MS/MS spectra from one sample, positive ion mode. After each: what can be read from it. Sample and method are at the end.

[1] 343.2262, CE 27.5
93.070	458 C7H9+
95.050	391 C6H7O+
95.086	576 C7H11+
105.070	503 C8H9+
107.086	351 C8H11+
145.101	545 C11H13+
151.075	279 C9H11O2+
163.112	452 C11H15O+
221.153	273 C14H21O2+
343.227	999 C22H31O3+ precursor
Call: Ion formula C22H31O3+; adduct and structure open. Confidence 1.00.

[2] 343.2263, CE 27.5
91.055	297 C7H7+
93.070	481 C7H9+
95.049	439 C6H7O+
95.086	644 C7H11+
105.070	555 C8H9+
107.086	420 C8H11+
145.101	602 C11H13+
151.075	347 C9H11O2+
163.112	483 C11H15O+
343.227	999 C22H31O3+ precursor
Call: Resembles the [M+H]+ spectrum of Tibolone (C#CC1(O)CCC2C3C(C)CC4=C(CCC(=O)C4)C3CCC21C, m/z 313.2162); the precursor differs by +CH2O. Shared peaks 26, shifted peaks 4. Formula C22H30O3, [M+H]+. The link is tentative.

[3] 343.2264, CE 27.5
93.070	514 C7H9+
95.050	429 C6H7O+
95.086	601 C7H11+
105.070	634 C8H9+
107.086	433 C8H11+
145.101	601 C11H13+
151.075	343 C9H11O2+
163.112	497 C11H15O+
221.153	253
343.226	999 C22H31O3+ precursor
Call: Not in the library, but it fragments like Tibolone (C#CC1(O)CCC2C3C(C)CC4=C(CCC(=O)C4)C3CCC21C) offset by +30.0106 = +CH2O. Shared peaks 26, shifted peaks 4. Ion C22H31O3+, neutral C22H30O3. The formula is firmer than the structure.

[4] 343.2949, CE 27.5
57.071	82 C4H9+
71.086	47 C5H11+
95.086	44 C7H11+
240.232	999 C15H30NO+
241.235	53
Call: Neutral formula C19H38N2O3 ([M+H]+); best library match Lauramidopropyl betaine, SMILES O=C(CCCCCCCCCCC)NCCC[N+](C)(C)CC(=O)[O-]. Branching and double-bond position are not determined by this spectrum.

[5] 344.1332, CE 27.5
58.066	529
60.045	123
91.055	87 C7H7+
119.049	213 C8H7O+
137.060	233 C8H9O2+
143.049	101 C10H7O+
147.044	999 C9H7O2+
165.054	555 C9H9O3+
175.075	100 C11H11O2+
263.070	86
Call: Ion formula C15H22NO8+; adduct and structure open. Confidence 1.00.

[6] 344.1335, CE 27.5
85.029	155 C4H5O2+
119.049	153 C8H7O+
145.049	40 C6H9O4+
147.044	999 C9H7O2+
165.055	621 C9H9O3+
Call: Ion C15H22NO8+, likely [M+NH4]+ of C15H18O8; structure open. Confidence 1.00.
Chance of each structure for C15H18O8 [M+NH4]+: 30% O=C(O)C=Cc1ccc(OC2OC(CO)C(O)C(O)C2O)cc1; 8% Coumaroyl Hexoside, O=C(C=Cc1ccc(O)cc1)OC1OC(CO)C(O)C(O)C1O; 5% O=C(O)C=Cc1ccccc1OC1OC(CO)C(O)C(O)C1O; 57% none of these

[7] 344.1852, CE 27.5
58.066	751 C3H8N+
107.049	33 C7H7O+
115.054	34 C9H7+
137.060	269 C8H9O2+
143.049	143 C10H7O+
151.075	66 C9H11O2+
175.075	140 C11H11O2+
192.102	35 C11H14NO2+
299.127	80 C18H19O4+ loss of C2H7N
344.185	999 C20H26NO4+ precursor
Call: Tembetarine, COc1ccc(CC2c3cc(O)c(OC)cc3CC[N+]2(C)C)cc1O or a close isomer (C20H26NO4, [M]+). Confidence 0.90.
Chance of each structure for C20H26NO4 [M]+: 9% Tembetarine, COc1ccc(CC2c3cc(O)c(OC)cc3CC[N+]2(C)C)cc1O; 9% COc1cc(CC2c3cc(O)c(OC)cc3CC[N+]2(C)C)ccc1O; 3% COc1ccc(CC2c3cc(OC)c(O)cc3CC[N+]2(C)C)cc1O; 79% none of these

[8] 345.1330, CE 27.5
122.036	74
137.060	999 C8H9O2+
191.070	40 C11H11O3+
309.112	42 C19H17O4+ loss of 2 H2O
Call: Ion C19H21O6+, likely [M+H]+ of C19H20O6; structure open. Confidence 0.71.

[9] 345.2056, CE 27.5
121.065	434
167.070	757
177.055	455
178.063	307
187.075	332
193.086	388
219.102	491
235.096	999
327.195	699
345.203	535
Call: No annotation.

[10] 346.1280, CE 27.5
138.091	55
212.047	43
227.034	50 C13H7O4+
254.057	49
255.065	560 C15H11O4+ loss of C3H9NO2
299.091	51
311.090	44
314.078	174 C17H14O6+•
329.101	999 C18H17O6+ loss of NH3
330.105	68
Call: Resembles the [M+NH4]+ spectrum of Benahorin (C=CC(C)(C)c1c2ccoc2c(OC)c2oc(=O)ccc12, m/z 302.1387); the precursor differs by +CO2. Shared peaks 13, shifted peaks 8. That gives C18H16O6 ([M+NH4]+). The scaffold is a hypothesis.

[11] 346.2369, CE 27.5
57.071	59 C4H9+
71.086	82 C5H11+
85.102	47 C6H13+
91.055	67 C7H7+
103.055	57 C8H7+
105.070	71 C8H9+
146.096	126 C10H12N+
192.102	62 C11H14NO2+
300.232	262 C20H30NO+ loss of CH2O2
346.237	999 C21H32NO3+ precursor
Call: Ion C21H32NO3+, likely [M+H]+ of C21H31NO3; structure open. Confidence 0.98.
Chance of each structure for C21H31NO3 [M+H]+: 19% CCCCCCCCCC(=O)C=CNC(Cc1ccccc1)C(=O)O (in silico); 81% none of these

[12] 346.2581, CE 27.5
67.055	971 C5H7+
69.071	506 C5H9+
79.055	503 C6H7+
81.070	991 C6H9+
93.070	481 C7H9+
107.086	581 C8H11+
109.101	537 C8H13+
173.117	733 C9H17O3+
195.138	650
275.201	999 C18H27O2+ loss of H9NO3
Call: Ion C18H36NO5+, likely [M+NH4]+ of C18H32O5; structure open. Likely class: Fatty Acyls. Confidence 0.96.

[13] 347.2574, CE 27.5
57.071	340 C4H9+
69.034	999 C4H5O+
71.086	451 C5H11+
81.070	376 C6H9+
85.102	262 C6H13+
91.055	199 C7H7+
95.086	358 C7H11+
105.070	278 C8H9+
155.143	211 C10H19O+
175.112	361 C12H15O+
Call: Ion formula C22H35O3+; adduct and structure open. Confidence 0.99.

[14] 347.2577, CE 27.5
57.071	414 C4H9+
69.034	999 C4H5O+
71.086	462 C5H11+
81.070	391 C6H9+
85.102	304 C6H13+
91.055	234 C7H7+
95.086	378 C7H11+
105.070	200 C8H9+
155.143	204 C10H19O+
175.112	383 C12H15O+
Call: Ion formula C22H35O3+; adduct and structure open. Confidence 0.99.

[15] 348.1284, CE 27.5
60.045	87 C2H6NO+
84.045	999 C4H6NO+
85.029	274 C4H5O2+
99.044	100 C5H7O2+
103.039	321 C4H7O3+
109.029	108 C6H5O2+
126.055	211 C6H8NO2+
127.039	194 C6H7O3+
145.049	106 C6H9O4+
348.128	348 C14H22NO9+ precursor
Call: Ion formula C14H22NO9+; adduct and structure open. Confidence 0.98.

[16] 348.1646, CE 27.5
81.034	71 C5H5O+
84.045	112
85.029	327 C4H5O2+
91.055	119 C7H7+
103.039	105 C4H7O3+
119.049	117 C8H7O+
127.039	183 C6H7O3+
145.049	70 C6H9O4+
151.075	999 C9H11O2+
169.086	119 C9H13O3+
Call: Ion formula C15H26NO8+; adduct and structure open. Confidence 1.00.

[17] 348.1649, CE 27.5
84.045	45
86.097	52
91.055	466 C7H7+
105.070	43 C8H9+
119.049	665 C8H7O+
144.065	90
151.075	999 C9H11O2+
152.079	48
189.087	74
217.082	60
Call: Ion formula C15H26NO8+; adduct and structure open. Confidence 1.00.

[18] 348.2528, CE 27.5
134.060	18 C8H8NO+
148.076	22 C9H10NO+
150.055	16 C8H8NO2+
206.080	23
220.097	34 C12H14NO3+
234.113	21 C13H16NO3+
236.127	22 C13H18NO3+
276.232	83 C18H30NO+ loss of C3H4O2
330.206	30
348.253	999 C21H34NO3+ precursor
Call: Ion formula C21H34NO3+; adduct and structure open. Confidence 0.98.

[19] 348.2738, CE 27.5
60.045	999 C2H6NO+
67.055	100 C5H7+
79.055	75 C6H7+
81.070	101 C6H9+
91.055	73 C7H7+
93.070	89 C7H9+
95.086	90 C7H11+
312.253	83 C18H34NO3+ loss of 2 H2O
330.263	301 C18H36NO4+ loss of H2O
348.274	848 C18H38NO5+ precursor
Call: Ion C18H38NO5+, likely [M+H]+ of C18H37NO5; structure open. Confidence 0.99.

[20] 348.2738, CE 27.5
60.045	965 C2H6NO+
67.055	125 C5H7+
81.070	107 C6H9+
84.045	223 C4H6NO+
91.055	101 C7H7+
93.070	93 C7H9+
109.102	88 C8H13+
312.253	90 C18H34NO3+ loss of 2 H2O
330.264	254 C18H36NO4+ loss of H2O
348.274	999 C18H38NO5+ precursor
Call: Ion C18H38NO5+, likely [M+H]+ of C18H37NO5; structure open. Confidence 0.96.

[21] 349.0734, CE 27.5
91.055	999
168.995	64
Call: Unassigned.

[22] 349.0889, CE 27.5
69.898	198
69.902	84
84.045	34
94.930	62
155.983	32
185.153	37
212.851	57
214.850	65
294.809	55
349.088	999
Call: No confident match or formula.

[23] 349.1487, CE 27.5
69.034	161 C4H5O+
71.050	74 C4H7O+
81.034	316 C5H5O+
85.029	587 C4H5O2+
99.044	311 C5H7O2+
103.039	652 C4H7O3+
109.029	259 C6H5O2+
127.039	999 C6H7O3+
145.049	117 C6H9O4+
187.060	83 C8H11O5+
Call: Ion formula C15H25O9+; adduct and structure open. Confidence 1.00.
Chance of each structure for C15H26O10 [M+H-H2O]+: 30% CC(C)OC1OC(COC(=O)CC(C)(O)CC(=O)O)C(O)C(O)C1O; 7% CC(C)OC1OC(CO)C(OC(=O)CC(C)(O)CC(=O)O)C(O)C1O; 63% none of these

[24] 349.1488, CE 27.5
69.034	174 C4H5O+
71.050	59 C4H7O+
81.034	270 C5H5O+
85.029	584 C4H5O2+
99.044	308 C5H7O2+
103.039	664 C4H7O3+
109.029	256 C6H5O2+
127.039	999 C6H7O3+
145.049	140 C6H9O4+
187.060	101 C8H11O5+
Call: Ion formula C15H25O9+; adduct and structure open. Confidence 1.00.
Chance of each structure for C15H26O10 [M+H-H2O]+: 30% CC(C)OC1OC(COC(=O)CC(C)(O)CC(=O)O)C(O)C(O)C1O; 7% CC(C)OC1OC(CO)C(OC(=O)CC(C)(O)CC(=O)O)C(O)C1O; 63% none of these

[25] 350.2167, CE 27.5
81.070	221 C6H9+
85.029	202 C4H5O2+
93.070	423 C7H9+
95.086	286 C7H11+
97.065	206 C6H9O+
107.086	580 C8H11+
109.101	381 C8H13+
135.117	999 C10H15+
153.127	516 C10H17O+
171.138	662 C10H19O2+
Call: Ion C16H32NO7+, likely [M+NH4]+ of C16H28O7; structure open. Confidence 0.98.

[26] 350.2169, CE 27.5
69.034	195 C4H5O+
69.071	542 C5H9+
79.055	250 C6H7+
85.029	818 C4H5O2+
91.055	253 C7H7+
93.070	653 C7H9+
95.086	210 C7H11+
97.029	225 C5H5O2+
107.086	592 C8H11+
135.117	999 C10H15+
Call: Ion C16H32NO7+, likely [M+NH4]+ of C16H28O7; structure open. Confidence 0.98.

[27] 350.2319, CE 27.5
57.071	107 C4H9+
71.086	95 C5H11+
95.086	82 C7H11+
123.044	114 C7H7O2+
162.055	199 C9H8NO2+
178.086	199 C10H12NO2+
208.169	107 C13H22NO+
332.221	999 C20H30NO3+ loss of H2O
333.225	79
350.232	237 C20H32NO4+ precursor
Call: Ion formula C20H32NO4+; adduct and structure open. Confidence 0.99.

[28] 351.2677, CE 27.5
69.071	653 C5H9+
81.070	797 C6H9+
93.070	858 C7H9+
95.086	888 C7H11+
105.070	984 C8H9+
107.086	663 C8H11+
119.086	999 C9H11+
121.101	669 C9H13+
145.101	717 C11H13+
157.101	607 C12H13+
Call: Ion formula C25H35O+; adduct and structure open. Likely class: Prenol lipids. Confidence 1.00.

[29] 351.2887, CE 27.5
55.055	308 C4H7+
57.071	912 C4H9+
67.055	529 C5H7+
69.071	413 C5H9+
71.086	969 C5H11+
81.070	870 C6H9+
85.102	263 C6H13+
95.086	748 C7H11+
333.278	253 C22H37O2+ loss of H2O
351.289	999 C22H39O3+ precursor
Call: Ion formula C22H39O3+; adduct and structure open. Confidence 1.00.

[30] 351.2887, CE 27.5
57.071	686 C4H9+
67.055	511 C5H7+
71.086	950 C5H11+
81.070	932 C6H9+
85.029	540
95.086	999 C7H11+
105.070	478 C8H9+
155.143	611 C10H19O+
161.132	693 C12H17+
351.289	744 C22H39O3+ precursor
Call: Level 3: related to the [M+H-H2O]+ ion of 8-hydroxy-8-(3-octyloxiran-2-yl)octanoic acid, CCCCCCCCC1OC1C(O)CCCCCCC(=O)O, with +C4H6 (+54.0470 Da). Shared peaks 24, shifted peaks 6. That gives C22H39O3+. The scaffold is a hypothesis.

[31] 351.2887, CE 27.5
55.055	118 C4H7+
57.071	736 C4H9+
67.055	309 C5H7+
69.071	165 C5H9+
71.086	999 C5H11+
81.070	686 C6H9+
85.102	459 C6H13+
95.086	709 C7H11+
137.132	119 C10H17+
155.143	619 C10H19O+
Call: Ion formula C22H39O3+; adduct and structure open. Confidence 1.00.

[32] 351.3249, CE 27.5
57.071	611 C4H9+
67.055	238 C5H7+
69.071	91 C5H9+
71.086	853 C5H11+
81.070	555 C6H9+
85.102	474 C6H13+
95.086	679 C7H11+
137.132	164 C10H17+
155.143	999 C10H19O+
351.324	148 C23H43O2+ precursor
Call: Ion formula C23H43O2+; adduct and structure open. Confidence 0.91.

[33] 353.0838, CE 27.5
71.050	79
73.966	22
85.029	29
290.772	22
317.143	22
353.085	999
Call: No confident match or formula.

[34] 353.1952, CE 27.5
69.034	160 C4H5O+
69.071	151 C5H9+
85.029	103 C4H5O2+
107.086	106 C8H11+
131.085	75 C10H11+
133.101	70 C10H13+
135.080	144 C9H11O+
173.132	162 C13H17+
191.143	999 C13H19O+
353.195	120 C19H29O6+ precursor
Call: Ion formula C19H29O6+; adduct and structure open. Confidence 0.99.

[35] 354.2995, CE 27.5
57.071	445 C4H9+
69.034	564 C4H5O+
71.086	537 C5H11+
81.071	603 C6H9+
95.086	567 C7H11+
149.096	999 C10H13O+
155.143	505 C10H19O+
235.206	478 C16H27O+
301.252	931 C21H33O+ loss of 2 H2O + NH3
319.262	669
Call: Ion formula C21H40NO3+; adduct and structure open. Confidence 0.98.

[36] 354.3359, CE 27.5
55.055	52 C4H7+
57.071	62 C4H9+
58.066	130 C3H8N+
69.071	95 C5H9+
81.070	58 C6H9+
83.086	69 C6H11+
95.086	73 C7H11+
97.101	43 C7H13+
336.326	79 C22H42NO+ loss of H2O
354.336	999 C22H44NO2+ precursor
Call: Ion C22H44NO2+, likely [M+H]+ of C22H43NO2; structure open. Confidence 0.75.

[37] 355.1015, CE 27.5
89.039	59 C7H5+
117.034	78 C8H5O+
135.044	152 C8H7O2+
145.028	118 C9H5O2+
163.039	999 C9H7O3+
Call: [M+H]+ of Chlorogenic Acid (C16H18O9); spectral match. O=C(C=Cc1ccc(O)c(O)c1)OC1CC(O)(C(=O)O)CC(O)C1O The isomer Cryptochlorogenic acid (O=C(C=Cc1ccc(O)c(O)c1)OC1C(O)CC(O)(C(=O)O)CC1O) fits about as well.

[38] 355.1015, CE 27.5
89.039	53 C7H5+
117.034	73 C8H5O+
135.044	175 C8H7O2+
145.028	112 C9H5O2+
163.039	999 C9H7O3+
Call: C16H18O9, seen as [M+H]+. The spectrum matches Chlorogenic Acid, O=C(C=Cc1ccc(O)c(O)c1)OC1CC(O)(C(=O)O)CC(O)C1O (MSI level 2). Alternative with the same formula: Cryptochlorogenic acid (O=C(C=Cc1ccc(O)c(O)c1)OC1C(O)CC(O)(C(=O)O)CC1O).

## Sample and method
Source given for the study: Houttuynia cordata
Instrument: Q Exactive
Dataset: Reference metabolome of Houttuynia cordata, several tissues, redundant spectra removed
